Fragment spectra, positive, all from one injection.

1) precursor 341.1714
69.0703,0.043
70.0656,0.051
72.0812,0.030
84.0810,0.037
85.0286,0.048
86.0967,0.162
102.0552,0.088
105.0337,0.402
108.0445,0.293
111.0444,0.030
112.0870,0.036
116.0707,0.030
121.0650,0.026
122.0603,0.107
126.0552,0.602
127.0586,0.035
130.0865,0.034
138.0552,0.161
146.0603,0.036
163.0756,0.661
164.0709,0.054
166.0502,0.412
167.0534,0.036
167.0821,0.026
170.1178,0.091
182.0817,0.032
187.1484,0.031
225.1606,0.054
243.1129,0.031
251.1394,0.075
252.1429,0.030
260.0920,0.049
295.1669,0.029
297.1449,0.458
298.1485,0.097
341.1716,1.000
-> Assigned ions: 297.1449 C14H21N2O5+, 163.0756 C10H11O2+, 126.0552 C6H8NO2+. Best ion formula, uncertain: C16H25N2O6+. Retention time: 2.1 min.

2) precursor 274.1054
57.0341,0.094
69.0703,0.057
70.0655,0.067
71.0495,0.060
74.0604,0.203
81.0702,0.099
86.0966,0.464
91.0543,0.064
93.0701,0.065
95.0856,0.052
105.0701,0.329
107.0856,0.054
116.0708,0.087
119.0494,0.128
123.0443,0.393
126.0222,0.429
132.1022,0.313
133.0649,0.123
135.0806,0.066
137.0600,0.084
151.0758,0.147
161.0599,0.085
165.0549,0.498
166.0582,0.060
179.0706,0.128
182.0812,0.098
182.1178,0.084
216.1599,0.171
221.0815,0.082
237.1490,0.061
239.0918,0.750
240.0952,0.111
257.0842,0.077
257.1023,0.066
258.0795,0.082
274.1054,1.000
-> C13H17NNaO4+; most likely C13H17NO4 as [M+Na]+. No structure assigned. Likely class: Carboxylic acids and derivatives. Another ion of the same compound would help confirm this. Retention time: 2.1 min.

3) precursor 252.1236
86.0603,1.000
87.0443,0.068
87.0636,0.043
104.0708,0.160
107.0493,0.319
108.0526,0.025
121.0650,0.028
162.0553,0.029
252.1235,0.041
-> Fragments: 107.0493 C7H7O+, 104.0708 C4H10NO2+, 87.0443 C4H7O2+, 86.0603 C4H8NO+. C13H18NO4+; most likely C13H17NO4 as [M+H]+. No structure assigned. Retention time: 2.1 min.
Possible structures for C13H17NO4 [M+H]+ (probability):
  0.21 O=C(O)CCCNC(=O)CCc1ccc(O)cc1 (in silico)
  0.79 not listed

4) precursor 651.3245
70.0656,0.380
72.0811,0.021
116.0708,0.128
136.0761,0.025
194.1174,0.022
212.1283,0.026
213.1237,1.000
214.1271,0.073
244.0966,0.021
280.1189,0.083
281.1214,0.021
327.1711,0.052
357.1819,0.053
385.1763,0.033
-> Fragment formulas: 357.1819 C20H25N2O4+, 327.1711 C19H23N2O3+, 280.1189 C14H18NO5+, 213.1237 C10H17N2O3+, 116.0708 C5H10NO2+, 70.0656 C4H8N+. C31H47N4O11+; most likely C31H46N4O11 as [M+H]+. No structure assigned. Retention time: 2.1 min.

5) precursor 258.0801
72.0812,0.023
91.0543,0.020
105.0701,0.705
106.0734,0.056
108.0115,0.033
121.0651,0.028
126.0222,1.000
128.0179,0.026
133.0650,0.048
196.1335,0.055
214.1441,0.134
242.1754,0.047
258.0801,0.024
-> Assigned ions: 133.0650 C9H9O+, 126.0222 C2H8NO3S+, 105.0701 C8H9+. C11H16NO4S+; most likely C11H15NO4S as [M+H]+. No structure assigned. Retention time: 2.1 min.
Possible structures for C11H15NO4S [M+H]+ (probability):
  0.09 O=C(CCc1ccccc1)NCCS(=O)(=O)O (in silico)
  0.91 not listed

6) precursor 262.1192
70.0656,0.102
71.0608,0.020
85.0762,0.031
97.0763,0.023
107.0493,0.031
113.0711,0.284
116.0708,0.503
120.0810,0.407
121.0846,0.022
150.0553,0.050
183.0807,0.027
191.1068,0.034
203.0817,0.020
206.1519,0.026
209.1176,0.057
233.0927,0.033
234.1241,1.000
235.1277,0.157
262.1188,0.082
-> Main product ions: 234.1241 C12H16N3O2+, 120.0810 C8H10N+, 116.0708 C5H10NO2+, 113.0711 C5H9N2O+. Best ion formula, uncertain: C13H16N3O3+. Retention time: 2.2 min.

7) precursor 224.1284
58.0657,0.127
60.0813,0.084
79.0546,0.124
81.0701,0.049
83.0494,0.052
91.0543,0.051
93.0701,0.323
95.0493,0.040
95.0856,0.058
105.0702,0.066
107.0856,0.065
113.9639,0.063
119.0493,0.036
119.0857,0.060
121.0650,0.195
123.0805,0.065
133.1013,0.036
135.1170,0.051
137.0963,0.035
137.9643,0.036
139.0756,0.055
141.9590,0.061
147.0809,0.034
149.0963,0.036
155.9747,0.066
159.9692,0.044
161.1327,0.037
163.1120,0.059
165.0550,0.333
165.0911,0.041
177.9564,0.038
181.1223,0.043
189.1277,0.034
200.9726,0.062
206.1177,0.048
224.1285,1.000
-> Fragment formulas: 165.0550 C9H9O3+, 121.0650 C8H9O+, 93.0701 C7H9+. Ion formula C12H18NO3+; adduct and structure open. Retention time: 2.2 min.

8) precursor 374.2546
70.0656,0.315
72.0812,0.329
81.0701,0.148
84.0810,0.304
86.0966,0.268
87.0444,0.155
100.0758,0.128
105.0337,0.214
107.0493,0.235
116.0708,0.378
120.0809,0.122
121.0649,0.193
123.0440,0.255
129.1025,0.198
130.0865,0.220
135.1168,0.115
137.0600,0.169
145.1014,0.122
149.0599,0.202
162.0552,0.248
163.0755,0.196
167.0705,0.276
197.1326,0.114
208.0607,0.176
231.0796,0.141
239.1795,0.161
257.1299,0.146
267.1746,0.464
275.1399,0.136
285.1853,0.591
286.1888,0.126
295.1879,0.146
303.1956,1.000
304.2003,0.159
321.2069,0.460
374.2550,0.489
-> Fragments: 321.2069 C19H29O4+, 303.1956 C19H27O3+, 285.1853 C19H25O2+. Formula only (level 4): C19H35NO6, [M+H]+. Retention time: 2.2 min.

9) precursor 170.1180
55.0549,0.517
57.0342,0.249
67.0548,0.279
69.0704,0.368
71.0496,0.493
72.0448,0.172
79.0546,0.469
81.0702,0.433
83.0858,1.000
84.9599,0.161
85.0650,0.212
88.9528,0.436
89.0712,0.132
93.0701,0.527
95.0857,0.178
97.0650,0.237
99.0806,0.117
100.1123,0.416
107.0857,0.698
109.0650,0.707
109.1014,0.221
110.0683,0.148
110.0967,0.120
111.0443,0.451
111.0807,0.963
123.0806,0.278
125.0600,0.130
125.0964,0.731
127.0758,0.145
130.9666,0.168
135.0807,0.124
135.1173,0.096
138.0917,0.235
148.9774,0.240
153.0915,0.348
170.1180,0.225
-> Assigned ions: 111.0807 C7H11O+, 83.0858 C6H11+. Ion formula C9H16NO2+; adduct and structure open. Retention time: 2.2 min.

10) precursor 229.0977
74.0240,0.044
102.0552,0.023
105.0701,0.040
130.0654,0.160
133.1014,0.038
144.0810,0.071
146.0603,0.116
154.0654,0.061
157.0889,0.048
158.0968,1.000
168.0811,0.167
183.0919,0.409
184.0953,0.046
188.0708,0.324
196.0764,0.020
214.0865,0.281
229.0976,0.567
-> Assigned ions: 188.0708 C11H10NO2+, 183.0919 C12H11N2+, 168.0811 C12H10N+, 158.0968 C11H12N+. Ion formula C13H13N2O2+; adduct and structure open. Retention time: 2.2 min.

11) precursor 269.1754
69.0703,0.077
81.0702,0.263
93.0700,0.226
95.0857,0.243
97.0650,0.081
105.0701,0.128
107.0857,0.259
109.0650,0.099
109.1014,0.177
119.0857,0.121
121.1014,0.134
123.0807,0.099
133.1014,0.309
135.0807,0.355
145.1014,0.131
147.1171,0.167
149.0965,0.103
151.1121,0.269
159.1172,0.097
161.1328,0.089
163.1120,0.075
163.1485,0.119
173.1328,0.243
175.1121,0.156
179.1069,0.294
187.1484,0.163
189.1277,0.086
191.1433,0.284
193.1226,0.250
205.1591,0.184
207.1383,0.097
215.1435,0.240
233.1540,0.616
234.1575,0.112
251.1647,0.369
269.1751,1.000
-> Peaks explained: 251.1647 C15H23O3+, 233.1540 C15H21O2+, 191.1433 C13H19O+, 179.1069 C11H15O2+, 135.0807 C9H11O+, 133.1014 C10H13+. Ion formula C15H25O4+; adduct and structure open. Retention time: 2.2 min.

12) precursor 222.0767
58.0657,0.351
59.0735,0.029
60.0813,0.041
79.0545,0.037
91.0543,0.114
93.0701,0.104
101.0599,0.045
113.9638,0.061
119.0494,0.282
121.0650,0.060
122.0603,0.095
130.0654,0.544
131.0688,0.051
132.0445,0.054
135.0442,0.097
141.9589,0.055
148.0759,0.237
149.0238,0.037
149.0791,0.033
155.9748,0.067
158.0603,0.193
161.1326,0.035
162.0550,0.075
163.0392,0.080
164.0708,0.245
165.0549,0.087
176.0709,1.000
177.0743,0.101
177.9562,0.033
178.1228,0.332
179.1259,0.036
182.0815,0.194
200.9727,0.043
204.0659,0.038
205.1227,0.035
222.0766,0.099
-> Fragment formulas: 176.0709 C10H10NO2+, 130.0654 C9H8N+. C11H12NO4+; most likely C11H11NO4 as [M+H]+. No structure assigned. Retention time: 2.2 min.

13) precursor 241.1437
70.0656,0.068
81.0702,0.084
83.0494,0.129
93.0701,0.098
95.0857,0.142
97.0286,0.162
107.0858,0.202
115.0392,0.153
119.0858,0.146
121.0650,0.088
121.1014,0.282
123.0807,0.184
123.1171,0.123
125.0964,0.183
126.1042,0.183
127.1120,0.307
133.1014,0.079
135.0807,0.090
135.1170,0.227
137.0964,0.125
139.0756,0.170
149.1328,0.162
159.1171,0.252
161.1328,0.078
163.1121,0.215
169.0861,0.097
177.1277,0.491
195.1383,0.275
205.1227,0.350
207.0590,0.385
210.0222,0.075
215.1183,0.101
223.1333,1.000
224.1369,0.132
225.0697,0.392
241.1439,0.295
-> Fragments: 223.1333 C13H19O3+, 205.1227 C13H17O2+, 195.1383 C12H19O2+, 177.1277 C12H17O+, 159.1171 C12H15+, 127.1120 C8H15O+. C13H21O4+; most likely C13H20O4 as [M+H]+. No structure assigned. Retention time: 2.3 min.

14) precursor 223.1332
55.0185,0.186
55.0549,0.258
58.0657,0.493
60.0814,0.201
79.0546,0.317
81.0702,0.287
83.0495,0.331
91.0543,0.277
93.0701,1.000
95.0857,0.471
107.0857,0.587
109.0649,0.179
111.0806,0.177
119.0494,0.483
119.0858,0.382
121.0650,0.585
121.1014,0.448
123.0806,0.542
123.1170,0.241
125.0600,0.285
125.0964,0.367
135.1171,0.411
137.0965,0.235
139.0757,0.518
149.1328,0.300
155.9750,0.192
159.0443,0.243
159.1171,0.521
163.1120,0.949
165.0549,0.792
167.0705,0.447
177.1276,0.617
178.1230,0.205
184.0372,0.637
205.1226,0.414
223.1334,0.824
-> Fragment formulas: 177.1276 C12H17O+, 165.0549 C9H9O3+, 163.1120 C11H15O+, 93.0701 C7H9+. Ion formula C13H19O3+; adduct and structure open. Retention time: 2.3 min.

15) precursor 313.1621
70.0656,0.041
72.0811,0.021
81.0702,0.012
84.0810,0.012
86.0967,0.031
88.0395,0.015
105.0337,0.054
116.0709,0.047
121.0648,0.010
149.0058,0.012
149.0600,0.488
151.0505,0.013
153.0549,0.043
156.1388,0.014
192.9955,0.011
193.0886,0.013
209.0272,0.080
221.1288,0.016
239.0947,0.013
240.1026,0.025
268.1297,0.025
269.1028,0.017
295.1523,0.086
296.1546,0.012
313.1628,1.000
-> Main product ions: 295.1523 C12H19N6O3+, 105.0337 C7H5O+. Level 4: C12H20N6O4 | [M+H]+. Retention time: 2.3 min.

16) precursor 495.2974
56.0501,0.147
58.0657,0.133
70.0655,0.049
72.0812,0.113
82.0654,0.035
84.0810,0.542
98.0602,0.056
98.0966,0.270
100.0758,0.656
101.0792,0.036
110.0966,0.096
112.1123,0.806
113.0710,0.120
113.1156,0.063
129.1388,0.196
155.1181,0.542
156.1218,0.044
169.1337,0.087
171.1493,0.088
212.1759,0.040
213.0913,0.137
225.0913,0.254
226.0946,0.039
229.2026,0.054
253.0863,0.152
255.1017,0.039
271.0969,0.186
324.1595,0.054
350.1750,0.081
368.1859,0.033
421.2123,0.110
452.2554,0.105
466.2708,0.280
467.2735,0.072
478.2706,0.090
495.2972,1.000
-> Assigned ions: 466.2708 C27H36N3O4+, 155.1181 C8H15N2O+, 112.1123 C7H14N+, 100.0758 C5H10NO+, 98.0966 C6H12N+, 84.0810 C5H10N+. C28H39N4O4+; most likely C28H38N4O4 as [M+H]+. No structure assigned. Likely class: Macrolactams. Retention time: 2.3 min.
Possible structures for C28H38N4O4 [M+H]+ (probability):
  0.17 O=C1CC2NCCCNCCCCN(CCCN1)C(=O)CCc1ccc(O)c(c1)Oc1ccc2cc1 (in silico)
  0.03 O=C1CC2NCCCNCCCCN(CCCN1)C(=O)C(Cc1ccc(O)cc1)c1cc2ccc1O (in silico)
  0.80 not listed

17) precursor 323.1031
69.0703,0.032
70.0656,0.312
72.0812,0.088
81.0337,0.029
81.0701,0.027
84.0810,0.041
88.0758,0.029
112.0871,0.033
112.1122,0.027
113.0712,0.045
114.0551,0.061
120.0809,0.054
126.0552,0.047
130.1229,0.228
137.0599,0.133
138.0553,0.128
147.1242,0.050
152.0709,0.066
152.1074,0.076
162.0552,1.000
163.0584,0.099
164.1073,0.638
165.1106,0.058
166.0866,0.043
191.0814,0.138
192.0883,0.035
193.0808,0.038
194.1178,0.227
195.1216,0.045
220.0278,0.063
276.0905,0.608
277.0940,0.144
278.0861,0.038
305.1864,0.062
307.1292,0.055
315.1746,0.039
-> Fragments: 191.0814 C10H11N2O2+, 162.0552 C9H8NO2+, 137.0599 C8H9O2+, 70.0656 C4H8N+. C18H15N2O4+ fits the precursor and fragments; [M+H]+ of C18H14N2O4. Structure not assigned. Retention time: 2.3 min.

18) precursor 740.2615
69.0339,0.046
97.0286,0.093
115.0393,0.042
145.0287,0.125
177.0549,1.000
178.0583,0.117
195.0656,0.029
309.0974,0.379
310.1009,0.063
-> Assigned ions: 309.0974 C15H17O7+, 177.0549 C10H9O3+, 145.0287 C9H5O2+. C30H46NO20+; most likely C30H42O20 as [M+NH4]+. No structure assigned. Likely class: Cinnamic acids and derivatives. Retention time: 2.3 min.
Possible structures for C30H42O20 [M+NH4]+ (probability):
  0.09 COc1cc(C=CC(=O)OCC2OC(OC3C(O)COC(OC4COC(OC5COC(O)C(O)C5O)C(O)C4O)C3O)C(O)C2O)ccc1O
  0.07 COc1cc(C=CC(=O)OCC2OC(OC3C(O)COC(OC4COC(O)C(O)C4O)C3O)C(OC3OCC(O)C(O)C3O)C2O)ccc1O
  0.04 COc1cc(C=CC(=O)OCC2OC(OC3C(OC4OCC(O)C(O)C4O)COC(OC(CO)C(O)C(O)C=O)C3O)C(O)C2O)ccc1O
  0.80 not listed

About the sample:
Source: Mus musculus
MS platform: Q Exactive
Material: feces
Method: C18 positive mode DDA Q Exactive
Project: Maternal Infant Mouse Antibiotics
Keywords: antibiotics, milk
